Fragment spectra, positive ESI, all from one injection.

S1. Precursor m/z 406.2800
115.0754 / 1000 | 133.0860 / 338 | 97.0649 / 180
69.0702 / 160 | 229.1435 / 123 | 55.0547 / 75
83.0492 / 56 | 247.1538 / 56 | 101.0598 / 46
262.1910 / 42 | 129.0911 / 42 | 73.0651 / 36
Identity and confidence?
Ion C20H40NO7+, likely [M+NH4]+ of C20H36O7; structure open. Confidence 0.96. RT = 234 s.
Peak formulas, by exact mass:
247.1538 C12H23O5+ (loss of C8H17NO2)
229.1435 C12H21O4+ (loss of C8H19NO3)
133.0860 C6H13O3+
129.0911 C7H13O2+
115.0754 C6H11O2+
101.0598 C5H9O2+
97.0649 C6H9O+
83.0492 C5H7O+
69.0702 C5H9+
55.0547 C4H7+

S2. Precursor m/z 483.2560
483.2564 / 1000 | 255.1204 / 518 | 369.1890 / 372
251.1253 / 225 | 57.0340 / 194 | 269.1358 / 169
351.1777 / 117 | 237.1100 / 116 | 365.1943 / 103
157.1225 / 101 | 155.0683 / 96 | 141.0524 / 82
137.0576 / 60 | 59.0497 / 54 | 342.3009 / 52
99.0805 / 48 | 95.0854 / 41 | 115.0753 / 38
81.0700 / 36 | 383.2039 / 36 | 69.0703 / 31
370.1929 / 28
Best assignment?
Ion C23H40NaO9+, likely [M+Na]+ of C23H40O9; structure open. Confidence 0.95. RT = 238 s.
Peak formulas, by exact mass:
483.2564 C23H40NaO9+ (precursor)
383.2039 C18H32NaO7+ (loss of C5H8O2)
351.1777 C17H28NaO6+ (loss of C6H12O3)
269.1358 C12H22NaO5+
255.1204 C11H20NaO5+
251.1253 C12H20NaO4+
237.1100 C11H18NaO4+
157.1225 C9H17O2+
155.0683 C6H12NaO3+
141.0524 C5H10NaO3+
137.0576 C6H10NaO2+
115.0753 C6H11O2+
99.0805 C6H11O+
95.0854 C7H11+
81.0700 C6H9+
69.0703 C5H9+
59.0497 C3H7O+
57.0340 C3H5O+

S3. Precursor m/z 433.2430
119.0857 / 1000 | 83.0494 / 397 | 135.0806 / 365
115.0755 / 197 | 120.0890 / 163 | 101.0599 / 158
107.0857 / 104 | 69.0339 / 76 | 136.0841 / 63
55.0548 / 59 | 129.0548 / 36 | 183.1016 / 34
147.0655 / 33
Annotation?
The ion is C21H37O9+. Confidence 0.95. RT = 241 s.
Peak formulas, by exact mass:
135.0806 C9H11O+
119.0857 C9H11+
115.0755 C6H11O2+
107.0857 C8H11+
101.0599 C5H9O2+
83.0494 C5H7O+
69.0339 C4H5O+
55.0548 C4H7+

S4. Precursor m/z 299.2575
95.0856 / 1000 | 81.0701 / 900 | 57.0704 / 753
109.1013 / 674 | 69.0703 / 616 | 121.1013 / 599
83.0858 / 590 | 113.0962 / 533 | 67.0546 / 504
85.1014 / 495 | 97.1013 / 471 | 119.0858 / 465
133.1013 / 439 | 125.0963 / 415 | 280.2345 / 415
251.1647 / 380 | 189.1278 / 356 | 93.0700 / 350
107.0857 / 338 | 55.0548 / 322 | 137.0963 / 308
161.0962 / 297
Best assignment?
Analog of FA 18:3;O; mass difference +4.0313, +H4. That gives C18H34O3 ([M+H]+). The link is tentative. RT = 245 s.
Peak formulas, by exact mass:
137.0963 C9H13O+ (loss of C9H22O2)
133.1013 C10H13+ (loss of C8H22O3)
125.0963 C8H13O+ (loss of C10H22O2)
121.1013 C9H13+ (loss of C9H22O3)
119.0858 C9H11+ (loss of C9H24O3)
113.0962 C7H13O+ (loss of C11H22O2)
109.1013 C8H13+ (loss of C10H22O3)
107.0857 C8H11+ (loss of C10H24O3)
97.1013 C7H13+
95.0856 C7H11+
93.0700 C7H9+
85.1014 C6H13+
83.0858 C6H11+
81.0701 C6H9+
69.0703 C5H9+
67.0546 C5H7+
57.0704 C4H9+
55.0548 C4H7+

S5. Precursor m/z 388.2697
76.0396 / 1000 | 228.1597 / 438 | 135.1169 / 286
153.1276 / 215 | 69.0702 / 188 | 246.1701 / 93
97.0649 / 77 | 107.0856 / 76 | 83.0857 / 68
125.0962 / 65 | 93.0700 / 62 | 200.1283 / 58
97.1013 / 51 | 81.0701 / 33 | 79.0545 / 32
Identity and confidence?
Level 3: related to the [M+H]+ ion of 3-hydroxy-2-[[3-(3-hydroxy-6-methylheptanoyl)oxy-8-methylnonanoyl]amino]propanoic acid, CC(C)CCCCC(CC(=O)NC(CO)C(=O)O)OC(=O)CC(O)CCC(C)C, with -CH2O (-30.0106 Da). That gives C20H37NO6 ([M+H]+). The link is tentative. RT = 246 s.
Peak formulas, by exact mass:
246.1701 C12H24NO4+ (loss of C8H14O2)
228.1597 C12H22NO3+ (loss of C8H16O3)
200.1283 C10H18NO3+ (loss of C10H20O3)
153.1276 C10H17O+
135.1169 C10H15+
125.0962 C8H13O+
107.0856 C8H11+
97.1013 C7H13+
97.0649 C6H9O+
93.0700 C7H9+
83.0857 C6H11+
81.0701 C6H9+
79.0545 C6H7+
76.0396 C2H6NO2+

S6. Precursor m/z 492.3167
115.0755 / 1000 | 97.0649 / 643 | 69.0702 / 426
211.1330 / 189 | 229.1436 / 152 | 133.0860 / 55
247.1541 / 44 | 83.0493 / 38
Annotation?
Ion C24H46NO9+, likely [M+NH4]+ of C24H42O9; structure open. Confidence 0.97. RT = 250 s.
Peak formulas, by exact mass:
247.1541 C12H23O5+
229.1436 C12H21O4+
211.1330 C12H19O3+
133.0860 C6H13O3+
115.0755 C6H11O2+
97.0649 C6H9O+
69.0702 C5H9+

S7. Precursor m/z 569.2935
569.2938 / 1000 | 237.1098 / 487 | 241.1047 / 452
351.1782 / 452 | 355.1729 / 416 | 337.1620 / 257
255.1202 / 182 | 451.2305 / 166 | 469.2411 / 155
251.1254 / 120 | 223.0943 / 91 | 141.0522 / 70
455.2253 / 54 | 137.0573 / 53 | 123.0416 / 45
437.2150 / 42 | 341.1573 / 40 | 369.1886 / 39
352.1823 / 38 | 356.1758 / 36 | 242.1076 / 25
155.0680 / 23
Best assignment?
Ion C27H46NaO11+, likely [M+Na]+ of C27H46O11; structure open. Confidence 0.98. RT = 250 s.
Peak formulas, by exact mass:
569.2938 C27H46NaO11+ (precursor)
437.2150 C21H34NaO8+ (loss of C6H12O3)
369.1886 C17H30NaO7+
355.1729 C16H28NaO7+
351.1782 C17H28NaO6+
341.1573 C15H26NaO7+
337.1620 C16H26NaO6+
255.1202 C11H20NaO5+
251.1254 C12H20NaO4+
241.1047 C10H18NaO5+
237.1098 C11H18NaO4+
223.0943 C10H16NaO4+
155.0680 C6H12NaO3+
141.0522 C5H10NaO3+
137.0573 C6H10NaO2+
123.0416 C5H8NaO2+

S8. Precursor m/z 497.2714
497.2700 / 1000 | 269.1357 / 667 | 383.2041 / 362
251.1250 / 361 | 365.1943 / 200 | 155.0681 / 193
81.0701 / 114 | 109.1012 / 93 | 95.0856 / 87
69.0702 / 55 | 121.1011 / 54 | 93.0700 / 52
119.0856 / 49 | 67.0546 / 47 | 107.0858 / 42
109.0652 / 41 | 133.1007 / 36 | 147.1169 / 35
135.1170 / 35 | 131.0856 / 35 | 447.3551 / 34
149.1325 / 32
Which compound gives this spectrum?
Ion C24H42NaO9+, likely [M+Na]+ of C24H42O9; structure open. Confidence 0.97. RT = 250 s.
Peak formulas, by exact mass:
497.2700 C24H42NaO9+ (precursor)
383.2041 C18H32NaO7+ (loss of C6H10O2)
365.1943 C18H30NaO6+ (loss of C6H12O3)
269.1357 C12H22NaO5+
251.1250 C12H20NaO4+
155.0681 C6H12NaO3+
149.1325 C11H17+
147.1169 C11H15+
135.1170 C10H15+
133.1007 C10H13+
131.0856 C10H11+
121.1011 C9H13+
119.0856 C9H11+
109.1012 C8H13+
109.0652 C7H9O+
107.0858 C8H11+
95.0856 C7H11+
93.0700 C7H9+
81.0701 C6H9+
69.0702 C5H9+
67.0546 C5H7+

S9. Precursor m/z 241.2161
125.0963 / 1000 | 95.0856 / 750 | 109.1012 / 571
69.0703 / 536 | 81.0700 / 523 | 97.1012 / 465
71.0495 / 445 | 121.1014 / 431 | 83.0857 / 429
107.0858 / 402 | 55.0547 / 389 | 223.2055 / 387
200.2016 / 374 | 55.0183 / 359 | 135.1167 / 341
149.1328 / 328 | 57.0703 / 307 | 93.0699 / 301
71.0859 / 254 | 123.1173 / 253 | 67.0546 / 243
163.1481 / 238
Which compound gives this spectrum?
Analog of FA 18:2;O; mass difference -56.0262, -C3H4O. Likely C15H28O2, observed as [M+H]+. The link is tentative. RT = 251 s.
Peak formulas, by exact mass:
223.2055 C15H27O+ (loss of H2O)
163.1481 C12H19+ (loss of C3H10O2)
125.0963 C8H13O+ (loss of C7H16O)
123.1173 C9H15+ (loss of C6H14O2)
121.1014 C9H13+ (loss of C6H16O2)
109.1012 C8H13+ (loss of C7H16O2)
107.0858 C8H11+ (loss of C7H18O2)
97.1012 C7H13+ (loss of C8H16O2)
95.0856 C7H11+ (loss of C8H18O2)
93.0699 C7H9+ (loss of C8H20O2)
83.0857 C6H11+ (loss of C9H18O2)
81.0700 C6H9+ (loss of C9H20O2)
71.0859 C5H11+ (loss of C10H18O2)
71.0495 C4H7O+ (loss of C11H22O)
69.0703 C5H9+ (loss of C10H20O2)
67.0546 C5H7+ (loss of C10H22O2)
57.0703 C4H9+ (loss of C11H20O2)
55.0547 C4H7+ (loss of C11H22O2)
55.0183 C3H3O+ (loss of C12H26O)

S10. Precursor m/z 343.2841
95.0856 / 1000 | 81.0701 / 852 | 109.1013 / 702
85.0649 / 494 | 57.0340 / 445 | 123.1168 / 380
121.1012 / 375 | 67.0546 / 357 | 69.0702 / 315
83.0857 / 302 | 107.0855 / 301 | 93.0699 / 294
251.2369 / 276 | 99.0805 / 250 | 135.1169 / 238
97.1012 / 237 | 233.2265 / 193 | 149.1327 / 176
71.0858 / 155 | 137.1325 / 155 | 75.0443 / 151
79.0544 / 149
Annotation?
Level 3: related to MG 18:1, with -CH2 (-14.0157 Da). Formula C20H38O4, [M+H]+. Suggests one CH2 fewer (demethylated form or lower homolog). Treat the relationship as a lead only. RT = 256 s.
Peak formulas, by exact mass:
251.2369 C17H31O+ (loss of C3H8O3)
233.2265 C17H29+ (loss of C3H10O4)
149.1327 C11H17+ (loss of C9H22O4)
137.1325 C10H17+
135.1169 C10H15+
123.1168 C9H15+
121.1012 C9H13+
109.1013 C8H13+
107.0855 C8H11+
99.0805 C6H11O+
97.1012 C7H13+
95.0856 C7H11+
93.0699 C7H9+
85.0649 C5H9O+
83.0857 C6H11+
81.0701 C6H9+
79.0544 C6H7+
71.0858 C5H11+
69.0702 C5H9+
67.0546 C5H7+
57.0340 C3H5O+

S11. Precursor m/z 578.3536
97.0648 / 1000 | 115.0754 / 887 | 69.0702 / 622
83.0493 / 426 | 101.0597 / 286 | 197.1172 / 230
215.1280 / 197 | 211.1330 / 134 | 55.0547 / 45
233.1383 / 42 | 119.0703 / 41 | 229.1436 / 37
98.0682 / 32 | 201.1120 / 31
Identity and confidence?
Ion C28H52NO11+, likely [M+NH4]+ of C28H48O11; structure open. Class: Carboxylic acids and derivatives. Confidence 0.96. RT = 259 s.
Peak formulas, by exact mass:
233.1383 C11H21O5+
215.1280 C11H19O4+
211.1330 C12H19O3+
197.1172 C11H17O3+
119.0703 C5H11O3+
115.0754 C6H11O2+
101.0597 C5H9O2+
97.0648 C6H9O+
83.0493 C5H7O+
69.0702 C5H9+
55.0547 C4H7+

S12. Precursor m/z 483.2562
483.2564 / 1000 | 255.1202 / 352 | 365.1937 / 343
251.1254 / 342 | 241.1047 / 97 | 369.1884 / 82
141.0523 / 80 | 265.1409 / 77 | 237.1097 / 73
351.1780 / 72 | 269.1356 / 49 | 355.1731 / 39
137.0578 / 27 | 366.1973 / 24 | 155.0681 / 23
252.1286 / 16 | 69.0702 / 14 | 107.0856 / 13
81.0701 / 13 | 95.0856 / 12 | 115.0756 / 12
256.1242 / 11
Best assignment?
Ion C23H40NaO9+, likely [M+Na]+ of C23H40O9; structure open. Confidence 0.98. RT = 259 s.
Peak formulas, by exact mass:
483.2564 C23H40NaO9+ (precursor)
369.1884 C17H30NaO7+ (loss of C6H10O2)
365.1937 C18H30NaO6+ (loss of C5H10O3)
355.1731 C16H28NaO7+ (loss of C7H12O2)
351.1780 C17H28NaO6+ (loss of C6H12O3)
269.1356 C12H22NaO5+
265.1409 C13H22NaO4+
255.1202 C11H20NaO5+
251.1254 C12H20NaO4+
241.1047 C10H18NaO5+
237.1097 C11H18NaO4+
155.0681 C6H12NaO3+
141.0523 C5H10NaO3+
137.0578 C6H10NaO2+

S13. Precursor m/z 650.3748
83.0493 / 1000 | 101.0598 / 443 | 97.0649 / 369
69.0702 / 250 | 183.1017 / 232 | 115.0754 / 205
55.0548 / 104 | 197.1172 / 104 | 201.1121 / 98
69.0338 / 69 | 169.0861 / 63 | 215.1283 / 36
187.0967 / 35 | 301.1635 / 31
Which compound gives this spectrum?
Ion C31H56NO13+, likely [M+NH4]+ of C31H52O13; structure open. Class: Carboxylic acids and derivatives. Confidence 0.97. RT = 262 s.
Peak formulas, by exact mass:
201.1121 C10H17O4+
197.1172 C11H17O3+
183.1017 C10H15O3+
169.0861 C9H13O3+
115.0754 C6H11O2+
101.0598 C5H9O2+
97.0649 C6H9O+
83.0493 C5H7O+
69.0702 C5H9+
69.0338 C4H5O+
55.0548 C4H7+

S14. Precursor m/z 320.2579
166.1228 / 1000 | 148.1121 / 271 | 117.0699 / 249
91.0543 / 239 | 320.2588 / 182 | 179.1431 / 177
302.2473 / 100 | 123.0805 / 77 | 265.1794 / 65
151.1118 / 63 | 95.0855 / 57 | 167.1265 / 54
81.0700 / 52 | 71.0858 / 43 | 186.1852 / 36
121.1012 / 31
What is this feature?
Ion C20H34NO2+, likely [M+H]+ of C20H33NO2; structure open. Confidence 0.99. RT = 264 s.
Peak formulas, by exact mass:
320.2588 C20H34NO2+ (precursor)
302.2473 C20H32NO+ (loss of H2O)
179.1431 C12H19O+ (loss of C8H15NO)
166.1228 C10H16NO+ (loss of C10H18O)
151.1118 C10H15O+ (loss of C10H19NO)
148.1121 C10H14N+ (loss of C10H20O2)
123.0805 C8H11O+ (loss of C12H23NO)
117.0699 C9H9+
95.0855 C7H11+
91.0543 C7H7+
81.0700 C6H9+
71.0858 C5H11+
Chance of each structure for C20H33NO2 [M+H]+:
CCCCCCCCCC(=O)N(C)C(CO)Cc1ccccc1 (in silico) 19%
not listed 81%

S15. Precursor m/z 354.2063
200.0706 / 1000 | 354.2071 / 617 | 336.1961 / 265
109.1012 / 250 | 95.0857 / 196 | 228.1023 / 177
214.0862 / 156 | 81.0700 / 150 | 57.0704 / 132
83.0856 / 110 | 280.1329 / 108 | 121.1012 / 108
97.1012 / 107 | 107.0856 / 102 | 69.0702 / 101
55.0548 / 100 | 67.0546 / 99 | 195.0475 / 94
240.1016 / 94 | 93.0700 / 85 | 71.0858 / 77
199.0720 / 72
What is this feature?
The ion is C22H28NO3+. Confidence 0.99. RT = 267 s.
Peak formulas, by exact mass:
354.2071 C22H28NO3+ (precursor)
336.1961 C22H26NO2+ (loss of H2O)
280.1329 C18H18NO2+ (loss of C4H10O)
240.1016 C15H14NO2+ (loss of C7H14O)
228.1023 C14H14NO2+ (loss of C8H14O)
214.0862 C13H12NO2+ (loss of C9H16O)
200.0706 C12H10NO2+ (loss of C10H18O)
121.1012 C9H13+
109.1012 C8H13+
107.0856 C8H11+
97.1012 C7H13+
95.0857 C7H11+
93.0700 C7H9+
83.0856 C6H11+
81.0700 C6H9+
71.0858 C5H11+
69.0702 C5H9+
67.0546 C5H7+
57.0704 C4H9+
55.0548 C4H7+

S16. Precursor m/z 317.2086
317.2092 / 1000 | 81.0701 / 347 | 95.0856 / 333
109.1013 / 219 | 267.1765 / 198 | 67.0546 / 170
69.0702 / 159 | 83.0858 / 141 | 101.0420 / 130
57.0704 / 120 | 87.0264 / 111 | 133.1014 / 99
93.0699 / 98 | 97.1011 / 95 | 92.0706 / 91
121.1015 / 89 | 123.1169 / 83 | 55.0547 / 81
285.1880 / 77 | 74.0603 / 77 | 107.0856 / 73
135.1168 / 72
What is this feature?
The ion is C18H30NaO3+. Another ion of the same compound would help confirm this. Confidence 0.98. RT = 267 s.
Peak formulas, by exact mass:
317.2092 C18H30NaO3+ (precursor)
135.1168 C10H15+ (loss of C8H15NaO3)
133.1014 C10H13+ (loss of C8H17NaO3)
123.1169 C9H15+ (loss of C9H15NaO3)
121.1015 C9H13+ (loss of C9H17NaO3)
109.1013 C8H13+
107.0856 C8H11+
97.1011 C7H13+
95.0856 C7H11+
93.0699 C7H9+
83.0858 C6H11+
81.0701 C6H9+
69.0702 C5H9+
67.0546 C5H7+
57.0704 C4H9+
55.0547 C4H7+

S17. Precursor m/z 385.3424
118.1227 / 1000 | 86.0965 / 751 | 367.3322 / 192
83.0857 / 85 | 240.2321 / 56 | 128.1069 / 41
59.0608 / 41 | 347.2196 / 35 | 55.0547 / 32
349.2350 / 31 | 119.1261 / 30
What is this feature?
Ion C22H45N2O3+, likely [M+H]+ of C22H44N2O3; structure open. Class: Carboxylic acids and derivatives. Confidence 1.00. RT = 268 s.
Peak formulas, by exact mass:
367.3322 C22H43N2O2+ (loss of H2O)
240.2321 C15H30NO+ (loss of C7H15NO2)
128.1069 C7H14NO+
118.1227 C6H16NO+
86.0965 C5H12N+
83.0857 C6H11+
59.0608 C2H7N2+
Chance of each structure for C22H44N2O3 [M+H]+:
CCCCCCCCCC(=O)NC(CC(C)C)C(=O)NC(CO)CCCC 29%
CCCCCCCCCC(=O)NC(CC(C)C)C(=O)NC(CO)CC(C)C (in silico) 4%
not listed 67%

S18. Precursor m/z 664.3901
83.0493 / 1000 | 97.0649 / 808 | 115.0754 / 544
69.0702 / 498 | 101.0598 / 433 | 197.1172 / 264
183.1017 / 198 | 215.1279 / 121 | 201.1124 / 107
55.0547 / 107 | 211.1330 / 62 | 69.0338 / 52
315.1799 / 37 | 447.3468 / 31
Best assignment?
Ion C32H58NO13+, likely [M+NH4]+ of C32H54O13; structure open. Confidence 0.93. RT = 268 s.
Peak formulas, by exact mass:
215.1279 C11H19O4+
211.1330 C12H19O3+
201.1124 C10H17O4+
197.1172 C11H17O3+
183.1017 C10H15O3+
115.0754 C6H11O2+
101.0598 C5H9O2+
97.0649 C6H9O+
83.0493 C5H7O+
69.0702 C5H9+
69.0338 C4H5O+
55.0547 C4H7+

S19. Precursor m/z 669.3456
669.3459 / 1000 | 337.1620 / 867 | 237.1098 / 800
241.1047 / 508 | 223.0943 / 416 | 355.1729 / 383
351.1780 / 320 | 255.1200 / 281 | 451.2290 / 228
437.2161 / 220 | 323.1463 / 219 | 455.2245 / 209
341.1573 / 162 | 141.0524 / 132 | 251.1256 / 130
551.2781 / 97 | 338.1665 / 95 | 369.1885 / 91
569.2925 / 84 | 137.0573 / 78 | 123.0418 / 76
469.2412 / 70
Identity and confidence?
Ion C32H54NaO13+, likely [M+Na]+ of C32H54O13; structure open. Confidence 0.94. RT = 269 s.
Peak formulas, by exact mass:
669.3459 C32H54NaO13+ (precursor)
569.2925 C27H46NaO11+ (loss of C5H8O2)
455.2245 C21H36NaO9+
451.2290 C22H36NaO8+
369.1885 C17H30NaO7+
355.1729 C16H28NaO7+
351.1780 C17H28NaO6+
341.1573 C15H26NaO7+
337.1620 C16H26NaO6+
323.1463 C15H24NaO6+
255.1200 C11H20NaO5+
251.1256 C12H20NaO4+
241.1047 C10H18NaO5+
237.1098 C11H18NaO4+
223.0943 C10H16NaO4+
141.0524 C5H10NaO3+
137.0573 C6H10NaO2+
123.0418 C5H8NaO2+

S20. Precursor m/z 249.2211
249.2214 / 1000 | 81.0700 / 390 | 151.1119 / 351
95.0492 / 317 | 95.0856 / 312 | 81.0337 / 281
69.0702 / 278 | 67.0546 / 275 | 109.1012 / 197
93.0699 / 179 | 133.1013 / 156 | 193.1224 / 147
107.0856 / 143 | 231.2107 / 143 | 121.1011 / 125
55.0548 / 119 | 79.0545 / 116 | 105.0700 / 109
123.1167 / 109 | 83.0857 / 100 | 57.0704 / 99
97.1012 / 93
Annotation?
The ion is C17H29O+. Confidence 1.00. RT = 276 s.
Peak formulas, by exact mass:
249.2214 C17H29O+ (precursor)
231.2107 C17H27+ (loss of H2O)
151.1119 C10H15O+ (loss of C7H14)
133.1013 C10H13+ (loss of C7H16O)
123.1167 C9H15+ (loss of C8H14O)
121.1011 C9H13+ (loss of C8H16O)
109.1012 C8H13+ (loss of C9H16O)
107.0856 C8H11+ (loss of C9H18O)
105.0700 C8H9+ (loss of C9H20O)
97.1012 C7H13+ (loss of C10H16O)
95.0856 C7H11+ (loss of C10H18O)
95.0492 C6H7O+ (loss of C11H22)
93.0699 C7H9+ (loss of C10H20O)
83.0857 C6H11+ (loss of C11H18O)
81.0700 C6H9+ (loss of C11H20O)
81.0337 C5H5O+ (loss of C12H24)
79.0545 C6H7+ (loss of C11H22O)
69.0702 C5H9+ (loss of C12H20O)
67.0546 C5H7+ (loss of C12H22O)
57.0704 C4H9+ (loss of C13H20O)
55.0548 C4H7+ (loss of C13H22O)

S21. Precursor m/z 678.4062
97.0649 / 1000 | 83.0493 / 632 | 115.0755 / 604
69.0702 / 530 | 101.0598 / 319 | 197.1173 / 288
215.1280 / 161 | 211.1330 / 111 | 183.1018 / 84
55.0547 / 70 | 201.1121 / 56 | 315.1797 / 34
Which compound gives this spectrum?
Ion C33H60NO13+, likely [M+NH4]+ of C33H56O13; structure open. Confidence 0.95. RT = 277 s.
Peak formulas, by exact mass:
215.1280 C11H19O4+
211.1330 C12H19O3+
201.1121 C10H17O4+
197.1173 C11H17O3+
183.1018 C10H15O3+
115.0755 C6H11O2+
101.0598 C5H9O2+
97.0649 C6H9O+
83.0493 C5H7O+
69.0702 C5H9+
55.0547 C4H7+

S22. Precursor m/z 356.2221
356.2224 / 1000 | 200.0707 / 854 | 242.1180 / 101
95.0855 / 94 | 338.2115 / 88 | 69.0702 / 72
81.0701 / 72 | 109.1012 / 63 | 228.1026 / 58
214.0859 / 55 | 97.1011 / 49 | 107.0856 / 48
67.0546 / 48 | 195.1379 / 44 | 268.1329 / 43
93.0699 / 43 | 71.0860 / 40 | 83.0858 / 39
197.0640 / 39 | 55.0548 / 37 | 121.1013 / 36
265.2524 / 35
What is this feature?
The ion is C22H30NO3+. Class: Pyridines and derivatives. Confidence 1.00. RT = 278 s.
Peak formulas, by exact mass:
356.2224 C22H30NO3+ (precursor)
338.2115 C22H28NO2+ (loss of H2O)
268.1329 C17H18NO2+ (loss of C5H12O)
242.1180 C15H16NO2+ (loss of C7H14O)
228.1026 C14H14NO2+ (loss of C8H16O)
214.0859 C13H12NO2+ (loss of C9H18O)
200.0707 C12H10NO2+ (loss of C10H20O)
195.1379 C12H19O2+ (loss of C10H11NO)
121.1013 C9H13+
109.1012 C8H13+
107.0856 C8H11+
97.1011 C7H13+
95.0855 C7H11+
93.0699 C7H9+
83.0858 C6H11+
81.0701 C6H9+
71.0860 C5H11+
69.0702 C5H9+
67.0546 C5H7+
55.0548 C4H7+

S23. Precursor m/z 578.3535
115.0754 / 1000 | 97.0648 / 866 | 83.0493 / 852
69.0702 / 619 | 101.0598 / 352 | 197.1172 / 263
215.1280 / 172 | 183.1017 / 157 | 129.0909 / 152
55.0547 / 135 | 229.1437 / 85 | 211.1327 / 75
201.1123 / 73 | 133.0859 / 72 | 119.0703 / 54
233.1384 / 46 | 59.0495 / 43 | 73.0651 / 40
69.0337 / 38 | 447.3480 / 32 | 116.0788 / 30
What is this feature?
Ion C28H52NO11+, likely [M+NH4]+ of C28H48O11; structure open. Class: Carboxylic acids and derivatives. Confidence 0.96. RT = 282 s.
Peak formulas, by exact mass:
233.1384 C11H21O5+
229.1437 C12H21O4+
215.1280 C11H19O4+
211.1327 C12H19O3+
201.1123 C10H17O4+
197.1172 C11H17O3+
183.1017 C10H15O3+
133.0859 C6H13O3+
129.0909 C7H13O2+
119.0703 C5H11O3+
115.0754 C6H11O2+
101.0598 C5H9O2+
97.0648 C6H9O+
83.0493 C5H7O+
69.0702 C5H9+
59.0495 C3H7O+
55.0547 C4H7+

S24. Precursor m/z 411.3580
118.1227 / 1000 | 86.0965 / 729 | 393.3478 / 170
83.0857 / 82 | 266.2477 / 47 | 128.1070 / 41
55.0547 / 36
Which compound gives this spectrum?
Best ion formula, uncertain: C24H47N2O3+. Confidence 0.87. RT = 282 s.
Peak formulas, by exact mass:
393.3478 C24H45N2O2+ (loss of H2O)
266.2477 C17H32NO+ (loss of C7H15NO2)
128.1070 C7H14NO+
118.1227 C6H16NO+
86.0965 C5H12N+
83.0857 C6H11+

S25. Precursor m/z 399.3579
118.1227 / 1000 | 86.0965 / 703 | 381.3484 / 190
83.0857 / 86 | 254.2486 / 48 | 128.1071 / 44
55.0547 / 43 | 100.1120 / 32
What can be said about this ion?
Ion C23H47N2O3+, likely [M+H]+ of C23H46N2O3; structure open. Class: Carboxylic acids and derivatives. Confidence 0.99. RT = 283 s.
Peak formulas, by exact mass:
381.3484 C23H45N2O2+ (loss of H2O)
254.2486 C16H32NO+ (loss of C7H15NO2)
128.1071 C7H14NO+
118.1227 C6H16NO+
86.0965 C5H12N+
83.0857 C6H11+
55.0547 C4H7+

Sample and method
Source given for the study: environmental samples
Acquired on: Q Exactive
Preparation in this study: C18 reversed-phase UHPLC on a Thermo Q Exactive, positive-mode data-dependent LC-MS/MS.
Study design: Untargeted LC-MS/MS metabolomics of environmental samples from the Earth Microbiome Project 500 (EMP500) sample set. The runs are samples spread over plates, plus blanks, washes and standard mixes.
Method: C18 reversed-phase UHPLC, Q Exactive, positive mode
Study: EMP 500 Metabolomics
Tags: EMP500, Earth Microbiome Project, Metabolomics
